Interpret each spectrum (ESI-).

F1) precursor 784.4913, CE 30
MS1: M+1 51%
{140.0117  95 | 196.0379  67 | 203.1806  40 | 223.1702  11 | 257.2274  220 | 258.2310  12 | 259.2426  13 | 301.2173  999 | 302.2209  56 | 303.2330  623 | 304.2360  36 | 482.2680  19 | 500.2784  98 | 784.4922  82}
[M-H]- of PE 20:4_20:5, C45H72NO8P (rule-based lipid annotation). Double-bond positions are not determined. Eluted at 7.8 min.
Peaks:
- 140.0117 C2H7NO4P-
- 196.0379 C5H11NO5P-
- 257.2274 C19H29-
- 301.2173 C20H29O2-
- 303.2330 C20H31O2-
- 500.2784 C25H43NO7P-
- 784.4922 precursor

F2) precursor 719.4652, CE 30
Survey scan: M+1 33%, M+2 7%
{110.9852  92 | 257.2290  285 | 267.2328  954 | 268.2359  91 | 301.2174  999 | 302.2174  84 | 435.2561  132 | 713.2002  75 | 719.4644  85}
C41H68O8P-; most likely C41H69O8P as [M-H]-. No structure assigned. (p = 1.00). Eluted at 7.9 min.
Possible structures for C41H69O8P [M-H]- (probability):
- CCC=CCC=CCC=CCC=CCC=CCCCC(=O)OC(COC(=O)CCCCCCCC=CCCCCCCC)COP(=O)(O)OC 49%
- CCC=CCC=CCC=CCC=CCCCCC(=O)OC(COC(=O)CCCCCCCC=CCC=CCCCCCC)COP(=O)(O)OC 3%
- CCC=CCC=CCC=CCC=CCC=CCCCC(=O)OCC(COP(=O)(O)OC)OC(=O)CCCCCCCC=CCCCCCCC (in silico) 3%
- something else 45%
Peaks:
- 110.9852 CH4O4P-
- 267.2328 C17H31O2-
- 301.2174 C20H29O2-
- 719.4644 precursor

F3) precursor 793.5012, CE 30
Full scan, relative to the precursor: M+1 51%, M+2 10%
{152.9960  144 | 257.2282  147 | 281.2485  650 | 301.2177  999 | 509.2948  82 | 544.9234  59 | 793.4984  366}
PG 18:1_20:5, C44H75O10P, [M-H]-; phosphatidylglycerol (or its isomer BMP) by its class-specific fragments. Double-bond positions are not determined. Eluted at 7.9 min.
Peaks:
- 152.9960 C3H6O5P-
- 257.2282 C19H29-
- 281.2485 C18H33O2-
- 301.2177 C20H29O2-
- 793.4984 precursor

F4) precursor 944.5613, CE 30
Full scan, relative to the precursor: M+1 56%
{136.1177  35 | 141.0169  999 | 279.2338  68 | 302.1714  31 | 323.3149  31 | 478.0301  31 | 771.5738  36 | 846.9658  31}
Not annotated. Eluted at 7.9 min.

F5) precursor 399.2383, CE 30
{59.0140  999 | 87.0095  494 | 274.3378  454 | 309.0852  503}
Ion formula C21H35O7-; adduct and structure open. (p = 0.95). Eluted at 7.9 min.
Peaks:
- 59.0140 C2H3O2-
- 87.0095 C3H3O3-

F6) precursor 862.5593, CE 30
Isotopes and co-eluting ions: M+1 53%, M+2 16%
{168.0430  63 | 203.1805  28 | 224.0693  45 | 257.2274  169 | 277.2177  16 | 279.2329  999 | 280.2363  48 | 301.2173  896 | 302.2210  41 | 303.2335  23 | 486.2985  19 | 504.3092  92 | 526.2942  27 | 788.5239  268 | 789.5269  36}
PC 18:2_20:5, C46H78NO8P, [M+CH3COO]-; phosphatidylcholine by its class-specific fragments. Eluted at 8.0 min.
Peaks:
- 168.0430 C4H11NO4P-
- 224.0693 C7H15NO5P-
- 257.2274 C19H29-
- 279.2329 C18H31O2-
- 301.2173 C20H29O2-
- 504.3092 C25H47NO7P-
- 788.5239 C45H75NO8P-

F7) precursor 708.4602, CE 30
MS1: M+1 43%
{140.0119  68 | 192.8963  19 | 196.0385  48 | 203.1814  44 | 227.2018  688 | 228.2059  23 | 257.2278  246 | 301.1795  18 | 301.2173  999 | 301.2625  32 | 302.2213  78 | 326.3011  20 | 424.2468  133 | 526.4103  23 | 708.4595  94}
PE 14:0_20:5, C39H68NO8P, [M-H]-; phosphatidylethanolamine by its class-specific fragments. Eluted at 8.0 min.
Peaks:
- 140.0119 C2H7NO4P-
- 196.0385 C5H11NO5P-
- 203.1814 C15H23-
- 227.2018 C14H27O2-
- 257.2278 C19H29-
- 301.2173 C20H29O2-
- 424.2468 C19H39NO7P-
- 708.4595 precursor

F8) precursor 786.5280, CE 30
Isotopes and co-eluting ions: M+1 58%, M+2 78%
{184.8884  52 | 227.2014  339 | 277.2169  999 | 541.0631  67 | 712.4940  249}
Fragments are those of a phosphatidylcholine. Mass fits PC 14:0_18:3, C40H74NO8P, as [M+CH3COO]-. Eluted at 8.0 min.
Peaks:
- 227.2014 C14H27O2-
- 277.2169 C18H29O2-
- 712.4940 C39H71NO8P-

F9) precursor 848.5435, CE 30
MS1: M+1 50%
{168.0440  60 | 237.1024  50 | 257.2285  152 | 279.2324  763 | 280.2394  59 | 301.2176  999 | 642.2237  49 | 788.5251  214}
[M+HCOO]- of PC 18:2_20:5, C46H78NO8P (rule-based lipid annotation). Eluted at 8.0 min.
Peaks:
- 168.0440 C4H11NO4P-
- 279.2324 C18H31O2-
- 301.2176 C20H29O2-
- 788.5251 C45H75NO8P-

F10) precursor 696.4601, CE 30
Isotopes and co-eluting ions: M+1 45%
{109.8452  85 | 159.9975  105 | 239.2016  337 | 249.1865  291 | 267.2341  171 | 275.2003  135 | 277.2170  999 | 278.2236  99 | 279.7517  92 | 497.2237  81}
Best ion formula, uncertain: C38H67NO8P-. Eluted at 8.1 min.
Peaks:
- 239.2016 C15H27O2-
- 249.1865 C16H25O2-
- 277.2170 C18H29O2-

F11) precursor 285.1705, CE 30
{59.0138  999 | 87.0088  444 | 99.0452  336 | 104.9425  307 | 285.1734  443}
Ion formula C15H25O5-; adduct and structure open. (p = 0.91). Eluted at 8.1 min.
Peaks:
- 59.0138 C2H3O2-
- 87.0088 C3H3O3-
- 99.0452 C5H7O2-
- 285.1734 precursor

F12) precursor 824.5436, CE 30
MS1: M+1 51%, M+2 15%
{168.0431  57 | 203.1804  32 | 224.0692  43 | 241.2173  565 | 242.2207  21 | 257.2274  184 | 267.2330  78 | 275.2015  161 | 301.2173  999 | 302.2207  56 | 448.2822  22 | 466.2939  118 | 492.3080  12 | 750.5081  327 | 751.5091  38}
PC 15:0_20:5, C43H76NO8P, [M+CH3COO]-; phosphatidylcholine by its class-specific fragments. Eluted at 8.1 min.
Peaks:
- 168.0431 C4H11NO4P-
- 224.0692 C7H15NO5P-
- 241.2173 C15H29O2-
- 257.2274 C19H29-
- 267.2330 C17H31O2-
- 275.2015 C18H27O2-
- 301.2173 C20H29O2-
- 466.2939 C22H45NO7P-
- 750.5081 C42H73NO8P-

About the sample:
Sample origin: Caenorhabditis elegans
Acquired on: Thermo Orbitrap ID-X Tribrid
Preparation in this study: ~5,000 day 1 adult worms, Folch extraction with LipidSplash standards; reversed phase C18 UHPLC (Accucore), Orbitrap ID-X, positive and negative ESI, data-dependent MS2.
Time: day 1 adult
Method: negative mode lipidomics, C18
Medium: NGM plates with OP50, 51 mM NaCl
Genotype: wild type
Material: whole worms (day 1 adults)
Dataset: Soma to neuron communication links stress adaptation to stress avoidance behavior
